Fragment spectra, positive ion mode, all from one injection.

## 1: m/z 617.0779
1. 81.034 [3]
2. 85.029 [5] C4H5O2+
3. 97.029 [7] C5H5O2+
4. 99.045 [7] C5H7O2+
5. 109.029 [4] C6H5O2+
6. 116.078 [3]
7. 116.952 [2]
8. 127.039 [5] C6H7O3+
9. 153.018 [100] C7H5O4+
10. 168.910 [2]
11. 171.029 [5] C7H7O5+
12. 194.953 [2]
13. 277.035 [20] C13H9O7+
14. 297.061 [6] C13H13O8+
15. 303.014 [35]
16. 331.212 [3]
17. 474.099 [3]
What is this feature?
Composition C27H21O17+; not identified further. Class: Tannins. Eluted at 2.4 min.

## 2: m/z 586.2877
1. 93.034 [2]
2. 121.065 [2]
3. 125.060 [1]
4. 137.060 [2]
5. 149.060 [8] C9H9O2+
6. 153.091 [4]
7. 161.060 [6] C10H9O2+
8. 163.076 [3]
9. 165.055 [2]
10. 167.071 [2]
11. 177.055 [13] C10H9O3+
12. 177.091 [1]
13. 179.070 [1]
14. 181.086 [15] C10H13O3+
15. 191.071 [11] C11H11O3+
16. 193.086 [7] C11H13O3+
17. 207.101 [4]
18. 209.081 [100] C11H13O4+
19. 217.086 [1]
20. 235.097 [2]
21. 313.141 [1]
22. 331.154 [4]
23. 334.128 [1]
24. 341.138 [1]
25. 343.156 [1]
26. 359.150 [1]
27. 586.285 [1] precursor
Which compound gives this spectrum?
C28H44NO12+; most likely C28H40O12 as [M+NH4]+. No structure assigned. Eluted at 4.1 min.

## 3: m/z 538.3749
1. 99.081 [33] C6H11O+
2. 107.086 [27] C8H11+
3. 119.086 [34] C9H11+
4. 147.117 [31] C11H15+
5. 161.133 [27] C12H17+
6. 173.133 [37] C13H17+
7. 175.149 [26] C13H19+
8. 177.164 [23] C13H21+
9. 185.133 [41] C14H17+
10. 187.148 [49] C14H19+
11. 189.164 [39] C14H21+
12. 191.144 [33] C13H19O+
13. 199.148 [35]
14. 201.164 [65] C15H21+
15. 203.144 [36] C14H19O+
16. 205.159 [43] C14H21O+
17. 209.154 [57] C13H21O2+
18. 211.149 [28] C16H19+
19. 217.159 [36] C15H21O+
20. 219.175 [22] C15H23O+
21. 403.300 [35] C29H39O+ (CH13NO6 lost)
22. 405.314 [47]
23. 421.311 [67] C29H41O2+ (CH11NO5 lost)
24. 423.326 [54] C29H43O2+ (CH9NO5 lost)
25. 441.339 [40] C29H45O3+ (CH7NO4 lost)
26. 457.332 [100] C29H45O4+ (CH7NO3 lost)
27. 467.316 [49] C30H43O4+ (H9NO3 lost)
28. 475.343 [48] C29H47O5+ (CH5NO2 lost)
Annotation?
C30H52NO7+; most likely C30H48O7 as [M+NH4]+. No structure assigned. Eluted at 5.4 min.

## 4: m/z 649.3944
1. 95.086 [16] C7H11+
2. 107.086 [14] C8H11+
3. 119.086 [15] C9H11+
4. 125.096 [18] C8H13O+
5. 159.117 [14] C12H15+
6. 161.133 [14] C12H17+
7. 173.132 [27] C13H17+
8. 175.148 [24] C13H19+
9. 177.164 [17] C13H21+
10. 187.149 [39] C14H19+
11. 189.164 [21] C14H21+
12. 191.143 [23] C13H19O+
13. 199.148 [23] C15H19+
14. 201.164 [50] C15H21+
15. 203.143 [23] C14H19O+
16. 203.180 [23] C15H23+
17. 205.159 [35] C14H21O+
18. 213.165 [16] C16H21+
19. 221.154 [15] C14H21O2+
20. 245.154 [16] C16H21O2+
21. 249.149 [20] C15H21O3+
22. 387.306 [14]
23. 405.316 [85] C29H41O+
24. 423.326 [28] C29H43O2+
25. 433.310 [43]
26. 451.321 [100] C30H43O3+ (C6H14O7 lost)
27. 469.332 [26] C30H45O4+ (C6H12O6 lost)
28. 487.339 [16]
Annotation?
Tentative composition C36H57O10+. Eluted at 5.2 min.

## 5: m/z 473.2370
1. 83.011 [2]
2. 95.011 [2]
3. 112.013 [3]
4. 113.021 [5] C3H6NaO3+
5. 144.081 [2]
6. 156.040 [2]
7. 162.092 [7]
8. 165.089 [2]
9. 185.043 [5] C6H10NaO5+
10. 201.037 [87] C6H10NaO6+
11. 202.046 [3]
12. 203.053 [5] C6H12NaO6+
13. 204.103 [4]
14. 275.163 [2]
15. 276.169 [3]
16. 277.179 [4] C15H26NaO3+ (C6H12O7 lost)
17. 301.129 [2]
18. 311.183 [3]
19. 319.138 [2]
20. 327.141 [13]
21. 345.152 [20] C14H26NaO8+ (C7H12O2 lost)
22. 357.152 [7] C15H26NaO8+ (C6H12O2 lost)
23. 359.170 [2]
24. 385.185 [2]
25. 427.166 [4]
26. 441.211 [12] C20H34NaO9+ (CH4O lost)
27. 455.225 [28] C21H36NaO9+ (H2O lost)
28. 473.238 [100] precursor
What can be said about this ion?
C21H38NaO10+; most likely C21H38O10 as [M+Na]+. No structure assigned. Eluted at 4.3 min.

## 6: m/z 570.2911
1. 71.050 [28] C4H7O+
2. 85.029 [65] C4H5O2+
3. 129.055 [45] C6H9O3+
4. 137.060 [100] C8H9O2+
5. 151.076 [46] C9H11O2+
6. 161.060 [45] C10H9O2+
7. 163.076 [58] C10H11O2+
8. 175.075 [30] C11H11O2+
9. 179.070 [26] C10H11O3+
10. 181.086 [31] C10H13O3+
11. 189.091 [37] C12H13O2+
12. 191.071 [90] C11H11O3+
13. 193.086 [25] C11H13O3+
14. 203.070 [27] C12H11O3+
15. 207.102 [89] C12H15O3+
16. 211.097 [39] C11H15O4+
17. 217.086 [48] C13H13O3+
18. 219.102 [22] C13H15O3+
19. 221.081 [21]
20. 233.081 [58] C13H13O4+
21. 249.112 [23] C14H17O4+
22. 259.098 [44] C15H15O4+
23. 277.107 [55] C15H17O5+
24. 295.118 [49] C15H19O6+
25. 307.118 [61] C16H19O6+
26. 313.143 [25]
27. 331.155 [67] C19H23O5+
28. 343.155 [23]
Identity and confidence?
C28H44NO11+; most likely C28H40O11 as [M+NH4]+. No structure assigned. Eluted at 4.6 min.

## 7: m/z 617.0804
1. 69.034 [2]
2. 71.050 [1]
3. 81.034 [4] C5H5O+
4. 85.029 [7] C4H5O2+
5. 97.029 [7] C5H5O2+
6. 99.045 [10] C5H7O2+
7. 109.029 [4] C6H5O2+
8. 127.039 [7] C6H7O3+
9. 145.050 [3]
10. 153.018 [100] C7H5O4+
11. 171.029 [8] C7H7O5+
12. 277.035 [20] C13H9O7+
13. 297.060 [8]
14. 303.014 [41]
15. 315.071 [2]
Annotation?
Composition C27H21O17+; not identified further. Class: Tannins. Eluted at 1.9 min.

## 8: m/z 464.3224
1. 71.050 [11] C4H7O+
2. 81.071 [15] C6H9+
3. 83.086 [3]
4. 85.029 [4] C4H5O2+
5. 93.070 [4]
6. 95.086 [12] C7H11+
7. 105.070 [11] C8H9+
8. 107.086 [7] C8H11+
9. 109.102 [16] C8H13+
10. 119.086 [29] C9H11+
11. 121.101 [3]
12. 123.117 [15] C9H15+
13. 125.096 [4] C8H13O+
14. 127.112 [26] C8H15O+
15. 133.101 [27] C10H13+
16. 135.117 [63] C10H15+
17. 137.133 [4] C10H17+
18. 143.107 [24] C8H15O2+
19. 147.117 [14] C11H15+
20. 149.133 [7] C11H17+
21. 153.127 [7] C10H17O+
22. 161.133 [16] C12H17+
23. 163.148 [5] C12H19+
24. 203.180 [83] C15H23+
25. 221.190 [100] C15H25O+
26. 239.201 [7] C15H27O2+
27. 287.055 [19]
28. 288.059 [44]
Best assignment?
C23H46NO8+; most likely C23H42O8 as [M+NH4]+. No structure assigned. Eluted at 5.1 min.

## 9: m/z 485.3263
1. 95.086 [16] C7H11+
2. 107.086 [19] C8H11+
3. 119.086 [33] C9H11+
4. 121.102 [18] C9H13+
5. 133.102 [18] C10H13+
6. 145.101 [16] C11H13+
7. 147.117 [19] C11H15+
8. 159.117 [25] C12H15+
9. 161.133 [18] C12H17+
10. 171.117 [14] C13H15+
11. 173.133 [33] C13H17+
12. 175.148 [22] C13H19+
13. 177.164 [17] C13H21+
14. 185.132 [35] C14H17+
15. 187.148 [100] C14H19+
16. 189.164 [25] C14H21+
17. 191.143 [30] C13H19O+
18. 199.148 [52] C15H19+
19. 201.164 [48] C15H21+
20. 205.159 [49] C14H21O+
21. 217.159 [29] C15H21O+
22. 219.174 [14] C15H23O+
23. 403.301 [20] C29H39O+ (CH6O4 lost)
24. 421.309 [15]
25. 431.293 [15]
26. 449.305 [43] C30H41O3+ (2 H2O lost)
27. 467.315 [28]
28. 485.325 [33] precursor
Identity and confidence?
Level 3: related to the [M+H]+ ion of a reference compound, C=C(C)C1CCC2(C(=O)O)CCC3(C)C(CCC4C5(C)CCC(=O)C(C)(C)C5C(O)CC43C)C12, with +O -H2 (+13.9793 Da). Formula C30H44O5, [M+H]+. The link is tentative. Eluted at 4.4 min.

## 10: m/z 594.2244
1. 61.029 [4] C2H5O2+
2. 73.029 [1]
3. 82.915 [1]
4. 85.029 [39] C4H5O2+
5. 90.056 [64]
6. 91.040 [21] C3H7O3+
7. 97.029 [17] C5H5O2+
8. 99.044 [1]
9. 102.004 [1]
10. 102.131 [1]
11. 103.039 [3]
12. 109.029 [2]
13. 117.055 [1]
14. 127.039 [37] C6H7O3+
15. 145.050 [71] C6H9O4+
16. 163.060 [100] C6H11O5+
17. 181.071 [3]
18. 271.196 [2]
19. 289.092 [2]
20. 325.113 [11]
21. 334.129 [2]
22. 334.164 [3]
23. 334.206 [1]
24. 512.767 [2]
25. 521.536 [1]
Annotation?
Composition C21H40NO18+; not identified further. Class: Organooxygen compounds. Eluted at 1.8 min.

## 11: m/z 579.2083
1. 85.029 [1]
2. 95.965 [1]
3. 167.070 [39] C9H11O3+
4. 173.060 [6] C11H9O2+
5. 181.050 [9] C9H9O4+
6. 204.856 [1]
7. 205.086 [2] C12H13O3+
8. 219.063 [4]
9. 220.071 [3]
10. 233.081 [13] C13H13O4+
11. 235.097 [5] C13H15O4+
12. 264.257 [1]
13. 327.787 [1]
14. 343.019 [1]
15. 346.802 [1]
16. 346.991 [1]
17. 366.123 [1]
18. 382.124 [12]
19. 383.098 [1]
20. 387.144 [28]
21. 417.154 [24]
22. 512.330 [1]
23. 579.207 [100] precursor
Which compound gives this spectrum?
Composition C28H35O13+; not identified further. Class: Lignan glycosides. Eluted at 4.1 min.
Chance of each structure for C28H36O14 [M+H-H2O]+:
COc1cc(C2OCC3(OC4OC(CO)C(O)C(O)C4O)C(c4cc(OC)c(O)c(OC)c4)OCC23)cc(OC)c1O: 0.15
none of these: 0.85

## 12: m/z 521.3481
1. 83.086 [7] C6H11+
2. 133.101 [3]
3. 145.101 [5] C11H13+
4. 173.133 [7] C13H17+
5. 175.148 [16] C13H19+
6. 185.133 [5] C14H17+
7. 187.149 [4]
8. 191.143 [13] C13H19O+
9. 199.148 [3]
10. 201.163 [5] C15H21+
11. 203.143 [27] C14H19O+
12. 205.159 [5] C14H21O+
13. 209.154 [11] C13H21O2+
14. 219.173 [4]
15. 221.154 [14] C14H21O2+
16. 249.148 [13]
17. 295.155 [3]
18. 301.056 [3]
19. 389.270 [10] C24H37O4+ (C6H12O3 lost)
20. 403.299 [4]
21. 421.259 [100] C24H37O6+ (C6H12O lost)
22. 421.309 [7]
23. 439.321 [9]
24. 457.332 [71] C29H45O4+ (CH2O2 + H2O lost)
25. 459.348 [10] C29H47O4+ (CH2O3 lost)
26. 475.344 [17] C29H47O5+ (CH2O2 lost)
27. 485.325 [5]
28. 503.339 [13] C30H47O6+ (H2O lost)
Annotation?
C30H49O7+; most likely C30H48O7 as [M+H]+. No structure assigned. Eluted at 5.3 min.

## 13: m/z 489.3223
1. 99.081 [21] C6H11O+
2. 107.086 [21] C8H11+
3. 119.086 [34] C9H11+
4. 147.117 [38] C11H15+
5. 159.117 [34] C12H15+
6. 161.133 [32] C12H17+
7. 173.133 [35] C13H17+
8. 175.148 [29] C13H19+
9. 177.128 [53] C12H17O+
10. 183.117 [21] C14H15+
11. 185.133 [31] C14H17+
12. 187.148 [100] C14H19+
13. 189.128 [44] C13H17O+
14. 189.164 [26] C14H21+
15. 201.128 [24] C14H17O+
16. 201.164 [69] C15H21+
17. 203.143 [31] C14H19O+
18. 205.122 [21] C13H17O2+
19. 207.138 [22] C13H19O2+
20. 389.283 [59]
21. 395.294 [26]
22. 407.294 [84]
23. 425.304 [47]
24. 435.290 [31] C29H39O3+ (3 H2O lost)
25. 443.318 [21] C28H43O4+ (CH2O2 lost)
26. 453.294 [35]
27. 471.311 [29] C29H43O5+ (H2O lost)
28. 489.323 [31] precursor
What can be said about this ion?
Composition C29H45O6+; not identified further. Eluted at 5.2 min.
Chance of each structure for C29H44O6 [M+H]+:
CC1(C)CCC2(C(=O)O)CCC3=C(CCC4C3(C)CCC3C4(C)CC(O)C(O)C3(C)C(=O)O)C2C1: 0.13
none of these: 0.87

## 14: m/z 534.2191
1. 61.029 [3]
2. 69.034 [5] C4H5O+
3. 73.029 [21] C3H5O2+
4. 85.029 [28] C4H5O2+
5. 85.065 [20] C5H9O+
6. 97.029 [25] C5H5O2+
7. 109.028 [3]
8. 115.039 [19] C5H7O3+
9. 121.029 [9] C7H5O2+
10. 127.039 [15] C6H7O3+
11. 133.050 [35] C5H9O4+
12. 139.039 [100] C7H7O3+
13. 145.050 [33] C6H9O4+
14. 163.060 [13] C6H11O5+
15. 174.082 [3]
16. 199.060 [4]
17. 199.096 [10] C10H15O4+
18. 211.097 [3]
19. 229.107 [4] C11H17O5+
20. 241.071 [3]
21. 246.908 [4]
22. 259.081 [8]
23. 292.249 [4]
24. 295.101 [3]
25. 334.164 [4]
26. 334.198 [7]
27. 334.284 [3]
28. 334.666 [3]
Identity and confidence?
C23H36NO13+; most likely C23H32O13 as [M+NH4]+. No structure assigned. Eluted at 5.2 min.

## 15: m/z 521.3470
1. 95.086 [12] C7H11+
2. 119.086 [17] C9H11+
3. 145.101 [15] C11H13+
4. 159.117 [19] C12H15+
5. 161.133 [14] C12H17+
6. 163.148 [11] C12H19+
7. 173.133 [34] C13H17+
8. 175.148 [18] C13H19+
9. 177.164 [26] C13H21+
10. 185.133 [23] C14H17+
11. 187.148 [65] C14H19+
12. 189.164 [39] C14H21+
13. 191.143 [100] C13H19O+
14. 199.148 [33] C15H19+
15. 201.164 [72] C15H21+
16. 203.143 [40] C14H19O+
17. 205.159 [53] C14H21O+
18. 207.175 [12] C14H23O+
19. 217.159 [20] C15H21O+
20. 219.175 [74] C15H23O+
21. 221.154 [23] C14H21O2+
22. 405.316 [14] C29H41O+ (CH8O6 lost)
23. 421.311 [13] C29H41O2+ (CH8O5 lost)
24. 423.326 [22] C29H43O2+ (CH6O5 lost)
25. 441.336 [23]
26. 449.304 [11]
27. 467.317 [19] C30H43O4+ (3 H2O lost)
28. 521.349 [22] precursor
Which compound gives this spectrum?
C30H49O7+; most likely C30H48O7 as [M+H]+. No structure assigned. Eluted at 4.6 min.

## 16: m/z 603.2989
1. 201.037 [1]
2. 423.236 [13] C21H36NaO7+ (C6H12O6 lost)
3. 425.251 [44] C21H38NaO7+ (C6H10O6 lost)
4. 441.247 [1]
5. 603.299 [100] precursor
What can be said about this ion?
C27H48NaO13+; most likely C27H48O13 as [M+Na]+. No structure assigned. Eluted at 4.6 min.
Chance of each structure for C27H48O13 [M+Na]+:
C=CC(C)(CCC=C(C)CCC(OC1OC(CO)C(O)C(O)C1O)C(C)(C)O)OC1OC(CO)C(O)C(O)C1O (in silico): 0.13
C=CC(C)(CCC=C(C)CCC(O)C(C)(C)OC1OC(CO)C(O)C(O)C1O)OC1OC(CO)C(O)C(O)C1O (in silico): 0.05
none of these: 0.82

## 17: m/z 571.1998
1. 181.085 [1]
2. 185.042 [4]
3. 203.052 [1]
4. 203.104 [1]
5. 211.096 [2]
6. 212.100 [2]
7. 213.103 [2]
8. 247.094 [88] C12H16NaO4+
9. 347.094 [1]
10. 362.168 [3]
11. 365.156 [1]
12. 409.147 [100] C18H26NaO9+ (C6H10O5 lost)
13. 571.199 [46] precursor
Identity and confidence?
C24H36NaO14+; most likely C24H36O14 as [M+Na]+. No structure assigned. Eluted at 4.4 min.
Chance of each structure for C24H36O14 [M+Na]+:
CCCCCc1cc(OC2OC(CO)C(O)C(O)C2O)cc(OC2OC(CO)C(O)C(O)C2O)c1C(=O)O: 0.25
none of these: 0.75

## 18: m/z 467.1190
1. 82.918 [1]
2. 85.029 [3]
3. 99.984 [1]
4. 123.044 [7] C7H7O2+
5. 127.039 [5]
6. 149.002 [1]
7. 149.024 [9] C8H5O3+
8. 153.018 [75] C7H5O4+
9. 167.034 [2]
10. 175.048 [1]
11. 179.034 [3]
12. 180.943 [2]
13. 195.029 [21] C9H7O5+
14. 201.821 [2]
15. 231.065 [8] C13H11O4+
16. 242.286 [1]
17. 259.060 [73] C14H11O5+
18. 277.279 [1]
19. 287.055 [38] C15H11O6+ (C6H12O6 lost)
20. 291.357 [1]
21. 301.072 [2]
22. 305.066 [100] C15H13O7+ (C6H10O5 lost)
23. 305.149 [5]
24. 334.091 [3]
25. 334.133 [5]
What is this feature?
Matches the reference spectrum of Taxifolin 7-glucoside. Formula C21H22O12, ion [M+H]+, structure c1(C2Oc3cc(OC4OC(CO)C(O)C(O)C4O)cc(O)c3C(=O)C2O)ccc(O)c(O)c1. Regioisomers cannot be ruled out by MS2. Class: Flavonoids. Eluted at 3.5 min.

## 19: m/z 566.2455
1. 69.034 [2]
2. 71.050 [2]
3. 81.071 [3]
4. 85.029 [8] C4H5O2+
5. 97.029 [4] C5H5O2+
6. 99.045 [24] C5H7O2+
7. 99.051 [3]
8. 105.071 [5] C8H9+
9. 107.086 [2]
10. 111.081 [8] C7H11O+
11. 127.039 [5] C6H7O3+
12. 129.875 [2]
13. 133.101 [14] C10H13+
14. 137.060 [3]
15. 143.085 [3]
16. 145.050 [8] C6H9O4+
17. 151.075 [3]
18. 151.112 [4]
19. 161.096 [37] C11H13O+
20. 163.112 [44] C11H15O+
21. 177.054 [2]
22. 179.107 [52] C11H15O2+
23. 189.091 [31] C12H13O2+
24. 207.102 [31] C12H15O3+
25. 225.112 [100] C12H17O4+
26. 295.368 [2]
27. 351.143 [11]
28. 369.154 [4]
Which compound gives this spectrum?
C24H40NO14+; most likely C24H36O14 as [M+NH4]+. No structure assigned. Eluted at 4.2 min.

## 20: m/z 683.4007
1. 119.086 [14] C9H11+
2. 145.101 [14] C11H13+
3. 159.117 [13] C12H15+
4. 173.133 [31] C13H17+
5. 175.148 [12] C13H19+
6. 183.117 [21] C14H15+
7. 185.132 [42] C14H17+
8. 187.149 [78] C14H19+
9. 189.164 [31] C14H21+
10. 191.144 [23] C13H19O+
11. 199.148 [35] C15H19+
12. 201.164 [61] C15H21+
13. 203.143 [23] C14H19O+
14. 205.159 [100] C14H21O+
15. 209.154 [30] C13H21O2+
16. 217.159 [16] C15H21O+
17. 219.174 [40] C15H23O+
18. 221.154 [17] C14H21O2+
19. 403.299 [15]
20. 405.315 [21]
21. 421.310 [22]
22. 423.328 [21] C29H43O2+
23. 439.320 [12]
24. 441.336 [65]
25. 449.306 [19]
26. 467.317 [46]
27. 485.325 [26]
28. 521.349 [15] C30H49O7+ (C6H10O5 lost)
Identity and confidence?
C36H59O12+; most likely C36H58O12 as [M+H]+. No structure assigned. Eluted at 4.4 min.

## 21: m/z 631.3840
1. 95.086 [20] C7H11+
2. 107.086 [16] C8H11+
3. 119.086 [22] C9H11+
4. 121.101 [16] C9H13+
5. 123.117 [16] C9H15+
6. 145.101 [17] C11H13+
7. 153.018 [32] C7H5O4+
8. 173.132 [22] C13H17+
9. 175.148 [20] C13H19+
10. 185.132 [21] C14H17+
11. 187.148 [53] C14H19+
12. 189.164 [19] C14H21+
13. 199.148 [29] C15H19+
14. 201.164 [52] C15H21+
15. 203.143 [24] C14H19O+
16. 205.159 [19] C14H21O+
17. 213.164 [39] C16H21+
18. 219.174 [22] C15H23O+
19. 249.148 [30] C15H21O3+
20. 265.035 [18] C12H9O7+
21. 267.211 [20] C20H27+
22. 303.050 [42] C15H11O7+
23. 405.315 [100] C29H41O+
24. 407.331 [36] C29H43O+
25. 423.327 [29] C29H43O2+
26. 433.311 [26] C30H41O2+ (C6H14O7 lost)
27. 451.321 [37] C30H43O3+ (C6H12O6 lost)
28. 469.332 [21] C30H45O4+ (C6H10O5 lost)
Which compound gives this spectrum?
Composition C36H55O9+; not identified further. Eluted at 5.2 min.

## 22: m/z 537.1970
1. 81.034 [10] C5H5O+
2. 85.029 [13] C4H5O2+
3. 97.029 [5] C5H5O2+
4. 127.039 [6] C6H7O3+
5. 137.060 [85] C8H9O2+
6. 151.039 [100] C8H7O3+
7. 157.065 [17] C11H9O+
8. 165.055 [6] C9H9O3+
9. 175.076 [7] C11H11O2+
10. 179.070 [8] C10H11O3+
11. 189.091 [51] C12H13O2+
12. 191.070 [15] C11H11O3+
13. 203.070 [63] C12H11O3+
14. 205.086 [24] C12H13O3+
15. 221.081 [23] C12H13O4+
16. 233.081 [31] C13H13O4+
17. 279.102 [5] C18H15O3+
18. 286.084 [6]
19. 295.097 [6] C18H15O4+
20. 307.097 [14]
21. 311.128 [7] C19H19O4+
22. 321.113 [16]
23. 327.123 [38] C19H19O5+
24. 339.123 [36] C20H19O5+ (C6H14O7 lost)
25. 345.134 [6] C19H21O6+ (C7H12O6 lost)
26. 357.133 [69] C20H21O6+ (C6H12O6 lost)
27. 359.149 [6] C20H23O6+ (C6H10O6 lost)
28. 375.144 [24] C20H23O7+ (C6H10O5 lost)
What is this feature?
C26H33O12+; most likely C26H32O12 as [M+H]+. No structure assigned. Class: Lignan glycosides. Eluted at 4.6 min.
Chance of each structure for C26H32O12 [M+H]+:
1-Hydroxypinoresinol 1-O-glucoside, COc1cc(C2OCC3(OC4OC(CO)C(O)C(O)C4O)C(c4ccc(O)c(OC)c4)OCC23)ccc1O: 0.22
COc1cc(C2OCC(C(=O)c3ccc(OC4OC(CO)C(O)C(O)C4O)c(OC)c3)C2CO)ccc1O: 0.07
none of these: 0.71

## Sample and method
Organism: Oenothera biennis
Mass spectrometer: Orbitrap Fusion
Material: leaf
Setting: botanical garden, adult live plants
Title: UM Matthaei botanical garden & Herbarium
